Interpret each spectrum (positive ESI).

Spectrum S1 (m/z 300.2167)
55.055:24 57.034:43[C3H5O+] 60.081:83[C3H10N+] 69.070:192[C5H9+] 81.034:42[C5H5O+] 84.045:53[C4H6NO+] 84.081:44[C5H10N+] 85.029:999[C4H5O2+] 89.060:28 97.065:30 109.028:42[C6H5O2+] 109.053:60 111.116:49[C8H15+] 124.076:296[C7H10NO+] 130.050:71[C5H8NO3+] 133.086:27 139.112:82[C9H15O+] 241.143:107[C13H21O4+ (loss of C3H9N)] 300.217:297[precursor]
Annotation: Level 3: CAR 9:1 | C16H29NO4 | [M+H]+. Eluted at 4.9 min.

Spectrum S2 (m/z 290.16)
55.018:99[C3H3O+] 57.034:41[C3H5O+] 60.081:168[C3H10N+] 73.028:115[C3H5O2+] 74.096:182[C4H12N+] 76.021:37 84.044:35 84.080:82[C5H10N+] 85.029:999[C4H5O2+] 91.054:33 101.023:309[C4H5O3+] 115.054:99[C9H7+] 122.027:150 125.072:27 127.038:296[C6H7O3+] 129.054:235[C6H9O3+] 130.050:71[C5H8NO3+] 144.101:70[C7H14NO2+] 147.065:40[C6H11O4+] 164.038:29 170.061:216 181.097:183 185.043:25 231.087:113[C10H15O6+ (loss of C3H9N)] 241.271:22 245.094:26 290.161:651[precursor]
Annotation: Level 3: CAR 6:1;O2 | C13H23NO6 | [M+H]+. Eluted at 4.7 min.

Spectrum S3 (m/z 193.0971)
58.066:62[C3H8N+] 59.050:91 80.049:645[C5H6N+] 86.060:41[C4H8NO+] 91.055:30 96.044:35[C5H6NO+ (loss of C5H7NO)] 105.034:90 106.065:69[C7H8N+ (loss of C3H5NO2)] 110.060:15 118.065:32[C8H8N+ (loss of C2H5NO2)] 121.967:29 129.065:30 130.050:132 134.060:194[C8H8NO+ (loss of C2H5NO)] 136.075:34[C8H10NO+ (loss of C2H3NO)] 149.071:32[C8H9N2O+ (loss of C2H4O)] 152.071:29 162.055:38[C9H8NO2+ (loss of CH5N)] 163.088:51 163.123:28 171.114:42 172.060:15 175.108:16 177.103:43 180.065:56 185.129:44 190.049:41 193.097:999[precursor]
Annotation: Tentative: 3-Hydroxycotinine (C10H12N2O2, [M+H]+), N1(C)C(=O)C(O)CC1c1cccnc1, or a close isomer. Class: Organoheterocyclic compounds > Pyridines and derivatives. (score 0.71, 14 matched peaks). Eluted at 4.8 min.

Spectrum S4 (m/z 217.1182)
56.050:43 70.065:999[C4H8N+] 84.044:328 84.081:23[C5H10N+] 111.092:39 112.076:671[C6H10NO+] 115.087:67[C5H11N2O+] 116.071:24[C5H10NO2+] 129.103:90[C6H13N2O+ (loss of C3H4O3)] 130.050:116 157.098:123[C7H13N2O2+ (loss of C2H4O2)] 158.081:45[C7H12NO3+ (loss of C2H5NO)] 171.113:61[C8H15N2O2+ (loss of CH2O2)] 175.107:151[C7H15N2O3+ (loss of C2H2O)] 199.107:44[C9H15N2O3+ (loss of H2O)] 217.120:37[precursor]
Annotation: [M+H]+ of C9H16N2O4. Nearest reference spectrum 2,5-Bis(acetylamino)pentanoic acid, CC(=O)NCCCC(NC(C)=O)C(=O)O; the fit is partial, so an isomer is as likely. (Organic acids and derivatives / Carboxylic acids and derivatives). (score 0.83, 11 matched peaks). Eluted at 5.4 min.

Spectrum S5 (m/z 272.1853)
55.055:66[C4H7+] 57.034:34 60.081:48[C3H10N+] 70.065:119[C4H8N+] 83.086:84[C6H11+] 85.029:999[C4H5O2+] 111.081:26 184.108:135 213.113:186[C11H17O4+ (loss of C3H9N)] 226.120:47 272.186:405[precursor]
Annotation: Level 3: CAR 7:1 | C14H25NO4 | [M+H]+. Eluted at 4.7 min.

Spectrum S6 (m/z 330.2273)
53.039:24 55.054:84[C4H7+] 57.034:26 58.066:21 60.081:134[C3H10N+] 67.055:479[C5H7+] 79.054:49[C6H7+] 81.034:28 81.070:219[C6H9+] 84.044:27 84.081:36 85.029:999[C4H5O2+] 86.096:27 91.054:77[C7H7+] 93.070:25 98.984:28 105.070:29 109.101:385[C8H13+] 123.117:46[C9H15+] 127.112:195[C8H15O+] 141.128:22 144.103:26 157.199:23 169.123:27 229.199:22 253.144:47[C14H21O4+ (loss of C3H11NO)] 271.154:52[C14H23O5+ (loss of C3H9N)] 330.230:911[precursor]
Annotation: Lipid: CAR 10:1;O (C17H31NO5, [M+H]+). Eluted at 4.6 min.

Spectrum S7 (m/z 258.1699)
55.018:81[C3H3O+] 57.034:28 60.081:32 74.096:232[C4H12N+] 79.054:20 84.044:40 84.081:20 85.029:999[C4H5O2+] 95.050:27 97.065:79[C6H9O+] 170.080:102 185.103:94 199.096:200[C10H15O4+ (loss of C3H9N)] 213.099:98 258.168:304[precursor]
Annotation: [M+H]+ of CAR 6:1, C13H23NO4 (rule-based lipid annotation). Eluted at 4.8 min.

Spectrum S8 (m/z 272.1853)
55.054:52[C4H7+] 57.034:29 60.081:30 70.065:134[C4H8N+] 81.879:22 83.085:55[C6H11+] 84.044:69[C4H6NO+] 84.081:33 85.029:999[C4H5O2+] 100.075:25 116.071:105[C5H10NO2+] 184.108:48 213.113:264[C11H17O4+ (loss of C3H9N)] 227.104:108 272.186:418[precursor]
Annotation: [M+H]+ of CAR 7:1, C14H25NO4 (rule-based lipid annotation). Eluted at 5.5 min.

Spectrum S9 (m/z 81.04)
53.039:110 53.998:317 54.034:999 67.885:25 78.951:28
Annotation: Unassigned. Eluted at 5.6 min.

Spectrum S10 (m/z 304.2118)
53.003:32 55.055:126[C4H7+] 57.034:43[C3H5O+] 58.066:21 60.081:87[C3H10N+] 69.070:280[C5H9+] 83.085:41[C6H11+] 84.081:24 85.029:999[C4H5O2+] 103.039:34 111.116:418[C8H15+] 125.096:29 144.101:24 145.049:80[C6H9O4+] 199.169:45[C12H23O2+] 227.127:46[C12H19O4+ (loss of C3H11NO)] 245.138:38 304.214:455[precursor]
Annotation: acylcarnitine; CAR 8:0;O; C15H29NO5; [M+H]+. The places of the oxygens and of any double bond are not determined. Eluted at 4.6 min.

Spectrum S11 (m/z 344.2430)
55.055:24 57.034:48[C3H5O+] 60.081:98[C3H10N+] 67.055:131[C5H7+] 79.054:30 81.070:198[C6H9+] 84.080:23 85.029:999[C4H5O2+] 89.060:161 91.054:63[C7H7+] 95.086:47[C7H11+] 98.984:22 119.085:25 123.117:89[C9H15+] 133.086:126 144.101:23 147.116:24 151.075:27 165.091:21 165.127:22 267.159:73[C15H23O4+ (loss of C3H11NO)] 344.241:588[precursor]
Annotation: Level 3: CAR 11:1;O | C18H33NO5 | [M+H]+. Eluted at 4.5 min.

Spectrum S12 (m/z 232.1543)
57.034:36[C3H5O+] 60.081:57[C3H10N+] 85.029:999[C4H5O2+] 144.101:29[C7H14NO2+ (loss of C4H8O2)] 173.081:151[C8H13O4+ (loss of C3H9N)] 232.154:416[precursor]
Annotation: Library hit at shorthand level: CAR 4:0 | C11H22NO4 | [M]+. Branching and the place of the chain on the backbone are not determined. Belongs to acylcarnitine. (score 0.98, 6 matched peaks). Eluted at 5.6 min.

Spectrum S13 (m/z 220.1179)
55.055:40 56.014:34 56.050:72 57.070:59[C4H9+] 62.929:72 67.054:190[C5H7+] 70.029:68[C3H4NO+] 72.044:58[C3H6NO+] 84.044:66 85.065:110[C5H9O+] 88.039:154 90.055:999[C3H8NO2+] 91.054:31 95.050:60[C6H7O+] 98.024:75[C4H4NO2+] 103.075:36[C5H11O2+] 116.034:148[C4H6NO3+] 123.100:33 124.076:154[C7H10NO+ (loss of C2H8O4)] 130.050:160 142.087:57[C7H12NO2+ (loss of C2H6O3)] 156.104:66 184.096:266[C9H14NO3+ (loss of 2 H2O)] 187.883:176 196.882:47 202.090:65 202.107:389[C9H16NO4+ (loss of H2O)] 220.118:519[precursor]
Annotation: Tentative: pantothenic acid (C9H17NO5, [M+H]+), CC(C)(CO)C(O)C(=O)NCCC(=O)O, or a close isomer. (Organooxygen compounds). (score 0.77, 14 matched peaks). Eluted at 5.8 min.

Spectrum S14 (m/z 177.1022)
70.065:52[C4H8N+ pyrrolinium (proline/pyrrolidine immonium)] 80.049:946[C5H6N+ from *c1cccnc1] 91.054:26[C7H7+ (loss of C3H6N2O)] 98.060:237[C5H8NO+ from *C1CCC(=O)N1C] 118.065:49[C8H8N+ (loss of C2H5NO)] 146.060:34[C9H8NO+ (loss of CH5N)] 177.103:999[precursor]
Annotation: Neutral formula C10H12N2O ([M+H]+); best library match cotinine, SMILES CN1C(=O)CCC1c1cccnc1. A positional isomer or stereoisomer could give the same spectrum. (Pyridines and derivatives). Eluted at 4.9 min.

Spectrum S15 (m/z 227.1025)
64.935:40 70.065:999[C4H8N+] 79.055:67 84.045:520[C4H6NO+] 84.081:57[C5H10N+] 94.065:49 98.060:44[C5H8NO+] 116.071:423[C5H10NO2+] 125.071:679[C6H9N2O+] 137.119:49 158.798:56 181.099:78 209.093:89 209.129:376 209.165:65 227.104:241[precursor]
Annotation: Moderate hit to PyroGlu-Pro, O=C1CCC(C(=O)N2CCCC2C(=O)O)N1; C10H14N2O4 as [M+H]+. The formula is firmer than the structure. Belongs to Organic acids and derivatives / Carboxylic acids and derivatives. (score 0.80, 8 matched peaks). Eluted at 5.2 min.

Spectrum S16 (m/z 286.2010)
55.055:72[C4H7+] 57.034:35 60.081:83[C3H10N+] 85.029:999[C4H5O2+] 97.101:29[C7H13+] 227.127:121[C12H19O4+ (loss of C3H9N)] 286.203:336[precursor]
Annotation: Lipid CAR 8:1 (C15H27NO4, [M+H]+), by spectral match. The chain is known only by its carbons and double bonds. Belongs to acylcarnitine. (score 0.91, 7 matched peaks). Eluted at 4.4 min.

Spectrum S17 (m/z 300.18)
53.039:24 57.034:63[C3H5O+] 60.081:111[C3H10N+] 69.070:250[C5H9+] 81.034:127[C5H5O+] 84.044:238[C4H6NO+] 84.081:48[C5H10N+] 85.029:999[C4H5O2+] 97.065:86[C6H9O+] 109.029:158[C6H5O2+] 111.116:43[C8H15+] 124.076:99[C7H10NO+] 126.055:24 130.050:220[C5H8NO3+] 139.075:74[C8H11O2+] 139.112:81[C9H15O+] 144.103:23 223.097:55[C12H15O4+ (loss of C3H11NO)] 238.072:52 241.107:21 241.142:128 300.183:350[precursor]
Annotation: acylcarnitine; CAR 8:2;O; C15H25NO5; [M+H]+. Eluted at 4.8 min.

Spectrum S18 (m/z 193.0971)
53.039:15 58.065:62[C3H8N+] 59.050:230 70.065:15 79.041:88 79.054:16 80.049:651[C5H6N+] 86.060:51[C4H8NO+] 96.044:281[C5H6NO+ (loss of C5H7NO)] 98.060:61 106.065:56[C7H8N+ (loss of C3H5NO2)] 118.065:21[C8H8N+ (loss of C2H5NO2)] 134.060:259[C8H8NO+ (loss of C2H5NO)] 136.039:22[C7H6NO2+ (loss of C3H7N)] 147.092:15[C9H11N2+ (loss of CH2O2)] 149.071:17[C8H9N2O+ (loss of C2H4O)] 152.071:19 162.055:59[C9H8NO2+ (loss of CH5N)] 163.087:100 193.097:999[precursor]
Annotation: Tentative: 3-Hydroxycotinine (C10H12N2O2, [M+H]+), CN1C(=O)C(O)CC1c1cccnc1, or a close isomer. Class: Pyridines and derivatives. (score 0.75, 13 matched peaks). Eluted at 5.6 min.

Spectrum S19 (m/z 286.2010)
55.055:52[C4H7+] 57.034:34 60.081:80[C3H10N+] 84.081:21 85.029:999[C4H5O2+] 97.101:27[C7H13+] 227.127:113 286.202:333[precursor]
Annotation: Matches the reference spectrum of CAR 8:1: C15H27NO4, ion [M+H]+. The chain is known only by its carbons and double bonds. Compound class: acylcarnitine. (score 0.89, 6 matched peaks). Eluted at 5.0 min.

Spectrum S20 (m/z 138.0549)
53.063:17 56.910:17 59.067:20 65.039:35 80.956:20 92.050:74[C6H6N+ (loss of CH2O2)] 93.057:416[C6H7N+•] 94.065:120[C6H8N+ (loss of CO2)] 96.044:166 97.048:39 110.060:344[C6H8NO+ (loss of CO)] 120.044:197[C7H6NO+ (loss of H2O)] 123.068:78 138.055:999[precursor]
Annotation: Level 3: C7H7NO2 | [M+H]+ | 3-Pyridylacetic acid or isomer | O=C(O)Cc1cccnc1. (Organoheterocyclic compounds / Pyridines and derivatives). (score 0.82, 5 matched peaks). Eluted at 5.8 min.

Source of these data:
Organism: Homo sapiens
Acquired on: Q Exactive
Study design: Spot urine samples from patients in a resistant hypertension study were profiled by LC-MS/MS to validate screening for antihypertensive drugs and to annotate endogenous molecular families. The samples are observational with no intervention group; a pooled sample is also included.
This injection: material: urine; smoking: Smoker; clinical group: resistant hypertension patients; extract: chloroform/methanol/water (1:3:1); method: pHILIC, Q Exactive, positive mode MS/MS
Title: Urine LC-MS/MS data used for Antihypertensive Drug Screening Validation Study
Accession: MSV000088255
